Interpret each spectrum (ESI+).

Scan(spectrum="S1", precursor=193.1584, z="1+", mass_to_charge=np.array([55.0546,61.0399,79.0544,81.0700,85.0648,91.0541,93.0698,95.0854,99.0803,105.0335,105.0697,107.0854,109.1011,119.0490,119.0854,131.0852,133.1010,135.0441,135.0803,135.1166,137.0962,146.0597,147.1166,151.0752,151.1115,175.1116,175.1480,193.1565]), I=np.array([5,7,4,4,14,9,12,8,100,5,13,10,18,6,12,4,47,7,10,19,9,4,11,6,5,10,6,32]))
Ion formula C13H21O+; adduct and structure open. Confidence 1.00. RT = 161 s.
Peaks: 55.0546: C4H7+ (C9H14O lost); 79.0544: C6H7+ (C7H14O lost); 81.0700: C6H9+ (C7H12O lost); 85.0648: C5H9O+ (C8H12 lost); 91.0541: C7H7+ (C6H14O lost); 93.0698: C7H9+ (C6H12O lost); 95.0854: C7H11+ (C6H10O lost); 99.0803: C6H11O+ (C7H10 lost); 105.0697: C8H9+ (C5H12O lost); 107.0854: C8H11+ (C5H10O lost); 109.1011: C8H13+ (C5H8O lost); 119.0854: C9H11+ (C4H10O lost); 131.0852: C10H11+ (C3H10O lost); 133.1010: C10H13+ (C3H8O lost); 135.0803: C9H11O+ (C4H10 lost); 135.1166: C10H15+ (C3H6O lost); 137.0962: C9H13O+ (C4H8 lost); 147.1166: C11H15+ (C2H6O lost); 151.1115: C10H15O+ (C3H6 lost); 175.1480: C13H19+ (H2O lost); 193.1565: C13H21O+ precursor

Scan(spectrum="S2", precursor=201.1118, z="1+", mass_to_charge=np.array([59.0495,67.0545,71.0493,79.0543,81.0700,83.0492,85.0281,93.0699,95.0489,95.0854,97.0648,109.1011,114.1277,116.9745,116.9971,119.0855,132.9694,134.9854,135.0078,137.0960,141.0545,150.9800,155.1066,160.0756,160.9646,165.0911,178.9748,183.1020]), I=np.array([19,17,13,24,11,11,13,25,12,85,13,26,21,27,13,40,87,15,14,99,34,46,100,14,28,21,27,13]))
Ion C10H17O4+, likely [M+H]+ of C10H16O4; structure open. Confidence 0.91. RT = 152 s.
Peaks: 59.0495: C3H7O+ (C7H10O3 lost); 67.0545: C5H7+ (C5H10O4 lost); 71.0493: C4H7O+ (C6H10O3 lost); 79.0543: C6H7+ (C4H10O4 lost); 81.0700: C6H9+ (C4H8O4 lost); 83.0492: C5H7O+ (C5H10O3 lost); 85.0281: C4H5O2+ (C6H12O2 lost); 93.0699: C7H9+ (C3H8O4 lost); 95.0489: C6H7O+ (C4H10O3 lost); 95.0854: C7H11+ (C3H6O4 lost); 97.0648: C6H9O+ (C4H8O3 lost); 109.1011: C8H13+ (C2H4O4 lost); 119.0855: C9H11+ (CH6O4 lost); 137.0960: C9H13O+ (CH2O2 + H2O lost); 141.0545: C7H9O3+ (C3H8O lost); 155.1066: C9H15O2+ (CH2O2 lost); 165.0911: C10H13O2+ (2 H2O lost); 183.1020: C10H15O3+ (H2O lost)

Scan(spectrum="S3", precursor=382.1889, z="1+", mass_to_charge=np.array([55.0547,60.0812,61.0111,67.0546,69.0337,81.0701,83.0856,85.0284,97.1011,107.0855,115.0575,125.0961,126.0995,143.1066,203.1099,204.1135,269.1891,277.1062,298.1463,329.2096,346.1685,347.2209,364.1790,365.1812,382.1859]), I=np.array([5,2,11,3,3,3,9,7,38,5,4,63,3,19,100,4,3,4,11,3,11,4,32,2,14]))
Best ion formula, uncertain: C16H32NO7S+. Confidence 0.51. RT = 190 s.
Peaks: 55.0547: C4H7+; 61.0111: C2H5S+; 83.0856: C6H11+; 85.0284: C4H5O2+; 97.1011: C7H13+; 107.0855: C8H11+; 115.0575: C6H11S+; 125.0961: C8H13O+; 143.1066: C8H15O2+; 203.1099: C10H19O2S+ (C6H13NO5 lost); 298.1463: C15H24NO3S+ (CH8O4 lost); 346.1685: C16H28NO5S+ (2 H2O lost); 364.1790: C16H30NO6S+ (H2O lost); 382.1859: C16H32NO7S+ precursor

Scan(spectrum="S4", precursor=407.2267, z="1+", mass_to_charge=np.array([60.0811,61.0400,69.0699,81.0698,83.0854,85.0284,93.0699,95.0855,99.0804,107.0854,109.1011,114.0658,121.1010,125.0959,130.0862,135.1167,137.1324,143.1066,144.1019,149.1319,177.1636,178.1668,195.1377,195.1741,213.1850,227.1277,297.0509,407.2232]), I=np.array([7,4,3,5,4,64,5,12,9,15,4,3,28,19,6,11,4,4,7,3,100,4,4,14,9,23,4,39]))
Ion C19H35O9+, likely [M+H]+ of C19H34O9; structure open. Confidence 0.92. RT = 144 s.
Peaks: 81.0698: C6H9+; 83.0854: C6H11+; 85.0284: C4H5O2+; 93.0699: C7H9+; 95.0855: C7H11+; 99.0804: C6H11O+; 107.0854: C8H11+; 109.1011: C8H13+; 121.1010: C9H13+; 125.0959: C8H13O+; 135.1167: C10H15+; 143.1066: C8H15O2+; 177.1636: C13H21+; 195.1741: C13H23O+; 213.1850: C13H25O2+ (C6H10O7 lost); 227.1277: C12H19O4+ (C7H16O5 lost); 407.2232: C19H35O9+ precursor

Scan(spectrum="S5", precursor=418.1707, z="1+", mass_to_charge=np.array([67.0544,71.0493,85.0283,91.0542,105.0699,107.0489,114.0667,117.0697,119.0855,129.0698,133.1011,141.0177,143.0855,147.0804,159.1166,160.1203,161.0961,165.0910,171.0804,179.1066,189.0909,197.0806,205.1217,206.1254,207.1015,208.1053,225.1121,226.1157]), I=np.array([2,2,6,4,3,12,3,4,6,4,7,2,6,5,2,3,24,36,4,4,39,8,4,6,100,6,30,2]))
Ion C18H28NO10+, likely [M+NH4]+ of C18H24O10; structure open. Confidence 0.98. RT = 192 s.
Peaks: 85.0283: C4H5O2+; 107.0489: C7H7O+; 119.0855: C9H11+; 129.0698: C10H9+; 133.1011: C10H13+; 143.0855: C11H11+; 147.0804: C10H11O+; 161.0961: C11H13O+; 165.0910: C10H13O2+; 171.0804: C12H11O+; 179.1066: C11H15O2+; 189.0909: C12H13O2+; 197.0806: C10H13O4+; 207.1015: C12H15O3+; 225.1121: C12H17O4+ (C6H11NO6 lost)

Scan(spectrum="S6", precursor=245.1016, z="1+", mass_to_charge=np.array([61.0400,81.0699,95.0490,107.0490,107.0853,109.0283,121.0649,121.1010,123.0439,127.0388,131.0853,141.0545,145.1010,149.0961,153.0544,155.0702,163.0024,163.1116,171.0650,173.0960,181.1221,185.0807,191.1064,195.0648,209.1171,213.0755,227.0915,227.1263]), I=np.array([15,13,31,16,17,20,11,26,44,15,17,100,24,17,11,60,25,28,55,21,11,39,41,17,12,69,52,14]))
Ion formula C11H17O6+; adduct and structure open. Confidence 0.98. RT = 165 s.
Peaks: 81.0699: C6H9+ (C5H8O6 lost); 95.0490: C6H7O+ (C5H10O5 lost); 107.0490: C7H7O+ (C4H10O5 lost); 107.0853: C8H11+ (C3H6O6 lost); 109.0283: C6H5O2+ (C5H12O4 lost); 121.0649: C8H9O+ (C3H8O5 lost); 121.1010: C9H13+ (C2H4O6 lost); 123.0439: C7H7O2+ (C4H10O4 lost); 127.0388: C6H7O3+ (C5H10O3 lost); 131.0853: C10H11+ (CH6O6 lost); 141.0545: C7H9O3+ (C4H8O3 lost); 149.0961: C10H13O+ (CH4O5 lost); 153.0544: C8H9O3+ (C3H8O3 lost); 155.0702: C8H11O3+ (C3H6O3 lost); 171.0650: C8H11O4+ (C3H6O2 lost); 185.0807: C9H13O4+ (C2H4O2 lost); 195.0648: C10H11O4+ (CH6O2 lost); 213.0755: C10H13O5+ (CH4O lost); 227.0915: C11H15O5+ (H2O lost)

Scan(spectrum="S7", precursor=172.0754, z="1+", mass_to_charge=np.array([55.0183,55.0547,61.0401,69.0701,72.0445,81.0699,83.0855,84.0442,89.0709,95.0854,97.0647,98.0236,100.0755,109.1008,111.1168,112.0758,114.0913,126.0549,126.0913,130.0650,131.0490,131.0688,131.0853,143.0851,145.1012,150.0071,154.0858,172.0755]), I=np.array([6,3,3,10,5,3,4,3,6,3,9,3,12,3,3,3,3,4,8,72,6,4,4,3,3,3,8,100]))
Ion formula C11H10NO+; adduct and structure open. Confidence 0.90. RT = 180 s.
Peaks: 55.0183: C3H3O+ (C8H7N lost); 72.0445: C3H6NO+ (C8H4 lost); 84.0442: C4H6NO+ (C7H4 lost); 130.0650: C9H8N+ (C2H2O lost); 131.0490: C9H7O+ (C2H3N lost); 172.0755: C11H10NO+ precursor

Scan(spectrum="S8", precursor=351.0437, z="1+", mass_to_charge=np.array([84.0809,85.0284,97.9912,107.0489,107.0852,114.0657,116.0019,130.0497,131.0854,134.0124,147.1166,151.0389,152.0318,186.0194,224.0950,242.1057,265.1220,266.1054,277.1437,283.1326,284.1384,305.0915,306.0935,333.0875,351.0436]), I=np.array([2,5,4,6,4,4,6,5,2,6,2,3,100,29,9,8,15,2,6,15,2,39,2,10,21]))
Ion C13H16N2NaO4S2+, likely [M+Na]+ of C13H16N2O4S2; structure open. Class: Carboxylic acids and derivatives. Another ion of the same compound would help confirm this. Confidence 0.91. RT = 189 s.
Peaks: 85.0284: C4H5O2+; 107.0489: C7H7O+; 130.0497: C5H8NO3+; 152.0318: C5H7NNaO3+ (C8H9NOS2 lost); 351.0436: C13H16N2NaO4S2+ precursor

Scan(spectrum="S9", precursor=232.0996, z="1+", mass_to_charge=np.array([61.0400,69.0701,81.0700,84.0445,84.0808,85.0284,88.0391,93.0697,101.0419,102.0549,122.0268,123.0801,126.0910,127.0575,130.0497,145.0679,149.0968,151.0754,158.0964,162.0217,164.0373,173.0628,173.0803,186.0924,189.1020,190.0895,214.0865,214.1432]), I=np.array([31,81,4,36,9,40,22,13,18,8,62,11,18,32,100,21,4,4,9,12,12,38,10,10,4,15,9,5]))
Ion C10H18NO3S+, likely [M+H]+ of C10H17NO3S; structure open. Confidence 0.77. RT = 126 s.
Peaks: 69.0701: C5H9+ (C5H9NO3S lost); 81.0700: C6H9+ (C4H9NO3S lost); 84.0445: C4H6NO+ (C6H12O2S lost); 84.0808: C5H10N+ (C5H8O3S lost); 85.0284: C4H5O2+ (C6H13NOS lost); 88.0391: C3H6NO2+ (C7H12OS lost); 93.0697: C7H9+ (C3H9NO3S lost); 101.0419: C5H9S+ (C5H9NO3 lost); 102.0549: C4H8NO2+ (C6H10OS lost); 122.0268: C3H8NO2S+ (C7H10O lost); 123.0801: C8H11O+ (C2H7NO2S lost); 126.0910: C7H12NO+ (C3H6O2S lost); 127.0575: C7H11S+ (C3H7NO3 lost); 130.0497: C5H8NO3+ (C5H10S lost); 145.0679: C7H13OS+ (C3H5NO2 lost); 149.0968: C10H13O+ (H5NO2S lost); 151.0754: C9H11O2+ (CH7NOS lost); 162.0217: C5H8NO3S+ (C5H10 lost); 164.0373: C5H10NO3S+ (C5H8 lost); 173.0628: C8H13O2S+ (C2H5NO lost); 190.0895: C8H16NO2S+ (C2H2O lost)

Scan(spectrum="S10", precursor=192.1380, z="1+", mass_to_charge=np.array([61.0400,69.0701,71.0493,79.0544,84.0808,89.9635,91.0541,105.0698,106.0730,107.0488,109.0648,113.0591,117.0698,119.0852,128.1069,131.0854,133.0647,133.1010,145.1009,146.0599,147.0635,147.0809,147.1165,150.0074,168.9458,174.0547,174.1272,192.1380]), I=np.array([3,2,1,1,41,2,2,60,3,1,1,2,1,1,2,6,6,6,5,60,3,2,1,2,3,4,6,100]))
Ion formula C12H18NO+; adduct and structure open. Confidence 0.99. RT = 140 s.
Peaks: 84.0808: C5H10N+ (C7H8O lost); 105.0698: C8H9+ (C4H9NO lost); 131.0854: C10H11+ (C2H7NO lost); 133.0647: C9H9O+ (C3H9N lost); 133.1010: C10H13+ (C2H5NO lost); 145.1009: C11H13+ (CH5NO lost); 174.1272: C12H16N+ (H2O lost); 192.1380: C12H18NO+ precursor

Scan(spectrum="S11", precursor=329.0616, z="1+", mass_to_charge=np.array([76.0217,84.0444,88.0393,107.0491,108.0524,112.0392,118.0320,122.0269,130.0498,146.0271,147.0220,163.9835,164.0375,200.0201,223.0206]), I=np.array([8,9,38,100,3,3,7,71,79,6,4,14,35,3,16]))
Ion C13H17N2O4S2+, likely [M+H]+ of C13H16N2O4S2; structure open. Class: Carboxylic acids and derivatives. Confidence 0.98. RT = 188 s.
Peaks: 76.0217: C2H6NS+; 84.0444: C4H6NO+; 88.0393: C3H6NO2+; 107.0491: C7H7O+; 118.0320: C4H8NOS+; 122.0269: C3H8NO2S+; 130.0498: C5H8NO3+ (C8H9NOS2 lost); 146.0271: C5H8NO2S+ (C8H9NO2S lost); 163.9835: C4H6NO2S2+ (C9H11NO2 lost); 164.0375: C5H10NO3S+ (C8H7NOS lost); 223.0206: C6H11N2O3S2+ (C7H6O lost)

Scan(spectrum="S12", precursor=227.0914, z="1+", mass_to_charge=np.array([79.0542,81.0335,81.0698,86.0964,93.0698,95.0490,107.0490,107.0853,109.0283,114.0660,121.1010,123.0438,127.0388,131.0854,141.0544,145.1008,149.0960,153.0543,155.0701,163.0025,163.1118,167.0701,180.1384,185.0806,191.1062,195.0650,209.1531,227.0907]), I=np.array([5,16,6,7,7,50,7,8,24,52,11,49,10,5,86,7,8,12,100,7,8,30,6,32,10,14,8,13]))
Ion formula C11H15O5+; adduct and structure open. Confidence 0.98. RT = 165 s.
Peaks: 79.0542: C6H7+ (C5H8O5 lost); 81.0335: C5H5O+ (C6H10O4 lost); 81.0698: C6H9+ (C5H6O5 lost); 93.0698: C7H9+ (C4H6O5 lost); 95.0490: C6H7O+ (C5H8O4 lost); 107.0490: C7H7O+ (C4H8O4 lost); 107.0853: C8H11+ (C3H4O5 lost); 109.0283: C6H5O2+ (C5H10O3 lost); 121.1010: C9H13+ (C2H2O5 lost); 123.0438: C7H7O2+ (C4H8O3 lost); 127.0388: C6H7O3+ (C5H8O2 lost); 131.0854: C10H11+ (CH4O5 lost); 141.0544: C7H9O3+ (C4H6O2 lost); 149.0960: C10H13O+ (CH2O4 lost); 153.0543: C8H9O3+ (C3H6O2 lost); 155.0701: C8H11O3+ (C3H4O2 lost); 167.0701: C9H11O3+ (C2H4O2 lost); 185.0806: C9H13O4+ (C2H2O lost); 195.0650: C10H11O4+ (CH4O lost); 227.0907: C11H15O5+ precursor

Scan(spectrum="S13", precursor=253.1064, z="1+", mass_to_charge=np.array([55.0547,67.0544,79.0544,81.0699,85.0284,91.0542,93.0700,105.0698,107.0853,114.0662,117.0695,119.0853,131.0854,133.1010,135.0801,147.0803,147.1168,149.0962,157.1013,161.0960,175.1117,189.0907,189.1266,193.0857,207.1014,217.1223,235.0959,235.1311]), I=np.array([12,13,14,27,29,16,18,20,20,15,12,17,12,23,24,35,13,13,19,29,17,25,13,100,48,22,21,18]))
Ion C13H17O5+, likely [M+H]+ of C13H16O5; structure open. Confidence 0.79. RT = 183 s.
Peaks: 55.0547: C4H7+ (C9H10O5 lost); 67.0544: C5H7+ (C8H10O5 lost); 79.0544: C6H7+ (C7H10O5 lost); 81.0699: C6H9+ (C7H8O5 lost); 85.0284: C4H5O2+ (C9H12O3 lost); 91.0542: C7H7+ (C6H10O5 lost); 93.0700: C7H9+ (C6H8O5 lost); 105.0698: C8H9+ (C5H8O5 lost); 107.0853: C8H11+ (C5H6O5 lost); 117.0695: C9H9+ (C4H8O5 lost); 119.0853: C9H11+ (C4H6O5 lost); 131.0854: C10H11+ (C3H6O5 lost); 133.1010: C10H13+ (C3H4O5 lost); 135.0801: C9H11O+ (C4H6O4 lost); 147.0803: C10H11O+ (C3H6O4 lost); 147.1168: C11H15+ (C2H2O5 lost); 149.0962: C10H13O+ (C3H4O4 lost); 157.1013: C12H13+ (CH4O5 lost); 161.0960: C11H13O+ (C2H4O4 lost); 175.1117: C12H15O+ (CH2O4 lost); 189.0907: C12H13O2+ (CH2O2 + H2O lost); 193.0857: C11H13O3+ (C2H4O2 lost); 207.1014: C12H15O3+ (CH2O2 lost); 235.0959: C13H15O4+ (H2O lost)

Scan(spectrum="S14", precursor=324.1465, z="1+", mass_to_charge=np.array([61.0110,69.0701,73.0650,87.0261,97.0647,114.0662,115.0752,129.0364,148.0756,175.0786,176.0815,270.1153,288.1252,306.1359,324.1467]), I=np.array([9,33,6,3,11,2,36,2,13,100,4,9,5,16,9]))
C13H26NO6S+ fits the precursor and fragments; [M+H]+ of C13H25NO6S. Structure not assigned. RT = 123 s.
Peaks: 61.0110: C2H5S+; 69.0701: C5H9+; 73.0650: C4H9O+; 97.0647: C6H9O+; 115.0752: C6H11O2+; 148.0756: C9H10NO+ (C4H16O5S lost); 175.0786: C8H15O2S+ (C5H11NO4 lost); 270.1153: C13H20NO3S+ (3 H2O lost); 288.1252: C13H22NO4S+ (2 H2O lost); 306.1359: C13H24NO5S+ (H2O lost); 324.1467: C13H26NO6S+ precursor

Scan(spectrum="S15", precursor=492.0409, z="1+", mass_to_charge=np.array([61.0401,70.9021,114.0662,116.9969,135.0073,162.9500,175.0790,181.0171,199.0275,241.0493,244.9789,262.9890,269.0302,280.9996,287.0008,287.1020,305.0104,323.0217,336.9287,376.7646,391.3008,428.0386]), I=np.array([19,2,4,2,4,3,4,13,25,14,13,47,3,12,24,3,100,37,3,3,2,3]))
No annotation. RT = 108 s

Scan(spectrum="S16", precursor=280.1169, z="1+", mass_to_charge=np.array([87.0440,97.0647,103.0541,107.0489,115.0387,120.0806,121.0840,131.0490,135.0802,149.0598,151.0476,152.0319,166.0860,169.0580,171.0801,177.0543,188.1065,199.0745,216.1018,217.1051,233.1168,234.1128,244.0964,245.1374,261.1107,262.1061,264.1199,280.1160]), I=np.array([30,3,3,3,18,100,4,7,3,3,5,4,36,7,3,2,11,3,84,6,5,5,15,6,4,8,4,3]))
Ion C14H18NO5+, likely [M+H]+ of C14H17NO5; structure open. Class: Carboxylic acids and derivatives. Confidence 0.96. RT = 172 s.
Ranked candidates for C14H17NO5 [M+H]+: 5-[[(1S)-1-carboxy-2-phenylethyl]amino]-5-oxopentanoic acid, O=C(O)CCCC(=O)NC(Cc1ccccc1)C(=O)O (0.14); CC(CC(=O)NC(Cc1ccccc1)C(=O)O)C(=O)O (in silico) (0.04); CC(CC(=O)O)C(=O)NC(Cc1ccccc1)C(=O)O (in silico) (0.04); other (0.78)
Peaks: 87.0440: C4H7O2+ (C10H11NO3 lost); 115.0387: C5H7O3+ (C9H11NO2 lost); 120.0806: C8H10N+ (C6H8O5 lost); 131.0490: C9H7O+ (C5H11NO4 lost); 166.0860: C9H12NO2+ (C5H6O3 lost); 188.1065: C12H14NO+ (C2H4O4 lost); 216.1018: C13H14NO2+ (CH2O2 + H2O lost); 234.1128: C13H16NO3+ (CH2O2 lost); 244.0964: C14H14NO3+ (2 H2O lost); 262.1061: C14H16NO4+ (H2O lost); 280.1160: C14H18NO5+ precursor

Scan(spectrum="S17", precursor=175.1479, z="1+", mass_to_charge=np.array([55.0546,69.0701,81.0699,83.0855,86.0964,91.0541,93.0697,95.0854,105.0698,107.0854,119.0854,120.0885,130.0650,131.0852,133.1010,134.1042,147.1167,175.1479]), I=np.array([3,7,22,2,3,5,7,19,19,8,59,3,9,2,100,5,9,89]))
Ion formula C13H19+; adduct and structure open. Confidence 1.00. RT = 174 s.
Ranked candidates for C13H20O [M+H-H2O]+: 2,5,5-trimethyl-1,3,6,7-tetrahydronaphthalen-2-ol, CC1(O)CC=C2C(=CCCC2(C)C)C1 (0.12); CC1=CC2=CC(O)CC(C)(C)C2CC1 (in silico) (0.03); other (0.85)
Peaks: 69.0701: C5H9+ (C8H10 lost); 81.0699: C6H9+ (C7H10 lost); 91.0541: C7H7+ (C6H12 lost); 93.0697: C7H9+ (C6H10 lost); 95.0854: C7H11+ (C6H8 lost); 105.0698: C8H9+ (C5H10 lost); 107.0854: C8H11+ (C5H8 lost); 119.0854: C9H11+ (C4H8 lost); 133.1010: C10H13+ (C3H6 lost); 147.1167: C11H15+ (C2H4 lost); 175.1479: C13H19+ precursor

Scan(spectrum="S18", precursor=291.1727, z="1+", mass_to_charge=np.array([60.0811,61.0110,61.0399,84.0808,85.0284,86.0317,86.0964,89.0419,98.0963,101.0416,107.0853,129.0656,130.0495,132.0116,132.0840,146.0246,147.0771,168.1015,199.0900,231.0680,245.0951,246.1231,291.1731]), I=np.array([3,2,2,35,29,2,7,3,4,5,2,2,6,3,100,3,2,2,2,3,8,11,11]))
Ion C13H27N2O3S+, likely [M+H]+ of C13H26N2O3S; structure open. Class: Carboxylic acids and derivatives. Confidence 0.91. RT = 130 s.
Peaks: 84.0808: C5H10N+; 85.0284: C4H5O2+; 86.0964: C5H12N+; 98.0963: C6H12N+ (C7H15NO3S lost); 101.0416: C5H9S+ (C8H18N2O3 lost); 130.0495: C5H8NO3+ (C8H19NS lost); 132.0840: C6H14NS+ (C7H13NO3 lost); 291.1731: C13H27N2O3S+ precursor

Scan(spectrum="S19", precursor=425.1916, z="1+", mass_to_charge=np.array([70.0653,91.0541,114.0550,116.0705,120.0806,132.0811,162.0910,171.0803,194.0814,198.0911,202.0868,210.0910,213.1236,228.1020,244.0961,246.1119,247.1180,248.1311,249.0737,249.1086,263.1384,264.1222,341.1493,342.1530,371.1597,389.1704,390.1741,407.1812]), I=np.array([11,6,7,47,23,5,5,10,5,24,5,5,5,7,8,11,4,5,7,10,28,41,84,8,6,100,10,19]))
Ion C20H29N2O8+, likely [M+H]+ of C20H28N2O8; structure open. Class: Carboxylic acids and derivatives. Confidence 0.95. RT = 137 s.
Ranked candidates for C20H28N2O8 [M+H]+: O=C(CNC(Cc1ccccc1)C(=O)N1CCCC1C(=O)O)C(O)C(O)C(O)CO (in silico) (0.13); O=C(O)C1CCCN1C(=O)C(Cc1ccccc1)NCC1(O)OC(CO)C(O)C1O (in silico) (0.04); other (0.83)
Peaks: 70.0653: C4H8N+; 91.0541: C7H7+; 114.0550: C5H8NO2+; 116.0705: C5H10NO2+; 120.0806: C8H10N+; 132.0811: C9H10N+; 162.0910: C10H12NO+; 171.0803: C12H11O+; 194.0814: C10H12NO3+; 198.0911: C13H12NO+; 202.0868: C12H12NO2+; 210.0910: C14H12NO+; 213.1236: C10H17N2O3+; 228.1020: C14H14NO2+ (C6H15NO6 lost); 244.0961: C14H14NO3+ (C6H15NO5 lost); 246.1119: C14H16NO3+ (C6H13NO5 lost); 249.1086: C9H17N2O6+ (C11H12O2 lost); 263.1384: C14H19N2O3+ (C6H10O5 lost); 264.1222: C14H18NO4+ (C6H11NO4 lost); 341.1493: C19H21N2O4+ (CH8O4 lost); 371.1597: C20H23N2O5+ (3 H2O lost); 389.1704: C20H25N2O6+ (2 H2O lost); 407.1812: C20H27N2O7+ (H2O lost)

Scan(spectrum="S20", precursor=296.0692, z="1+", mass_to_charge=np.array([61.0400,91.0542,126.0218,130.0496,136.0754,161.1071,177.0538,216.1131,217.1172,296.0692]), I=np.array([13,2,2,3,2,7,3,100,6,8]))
Ion C12H14N3O4S+, likely [M+H]+ of C12H13N3O4S; structure open. Confidence 0.74. RT = 113 s.
Ranked candidates for C12H13N3O4S [M+H]+: CN(C)c1ccc(-c2cccc(OS(=O)(=O)O)c2)nn1 (in silico) (0.10); (2-anilino-4,6-dimethylpyrimidin-5-yl) hydrogen sulfate, Cc1nc(Nc2ccccc2)nc(C)c1OS(=O)(=O)O (0.03); other (0.87)
Peaks: 161.1071: C10H13N2+ (C2HNO4S lost); 216.1131: C12H14N3O+ (SO3 lost); 296.0692: C12H14N3O4S+ precursor

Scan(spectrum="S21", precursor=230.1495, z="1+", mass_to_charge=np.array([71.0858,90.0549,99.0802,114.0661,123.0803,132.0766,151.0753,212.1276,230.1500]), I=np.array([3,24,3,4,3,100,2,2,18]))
Ion C10H20N3O3+, likely [M+H]+ of C10H19N3O3; structure open. Confidence 0.96. RT = 135 s.
Peaks: 90.0549: C3H8NO2+ (C7H12N2O lost); 132.0766: C4H10N3O2+ (C6H10O lost); 230.1500: C10H20N3O3+ precursor

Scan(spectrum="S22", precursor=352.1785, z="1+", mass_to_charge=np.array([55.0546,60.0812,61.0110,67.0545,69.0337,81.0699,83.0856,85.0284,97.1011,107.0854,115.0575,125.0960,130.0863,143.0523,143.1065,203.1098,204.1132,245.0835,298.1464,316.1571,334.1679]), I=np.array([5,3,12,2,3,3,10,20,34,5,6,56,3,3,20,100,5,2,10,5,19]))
Best formula C15H29NO6S as [M+H]+; not identified further. RT = 196 s.
Peaks: 55.0546: C4H7+; 61.0110: C2H5S+; 83.0856: C6H11+; 85.0284: C4H5O2+; 97.1011: C7H13+; 107.0854: C8H11+; 115.0575: C6H11S+; 125.0960: C8H13O+; 143.1065: C8H15O2+; 203.1098: C10H19O2S+ (C5H11NO4 lost); 298.1464: C15H24NO3S+ (3 H2O lost); 316.1571: C15H26NO4S+ (2 H2O lost); 334.1679: C15H28NO5S+ (H2O lost)

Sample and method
Sample origin: Homo sapiens
Mass spectrometer: Q Exactive
Preparation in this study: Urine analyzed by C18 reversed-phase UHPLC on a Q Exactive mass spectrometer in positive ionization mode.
Material: urine
Method: C18 RP-UHPLC positive mode, Q Exactive
Clinical group: type 1 diabetes
Dataset: SEED Grants - - Urine
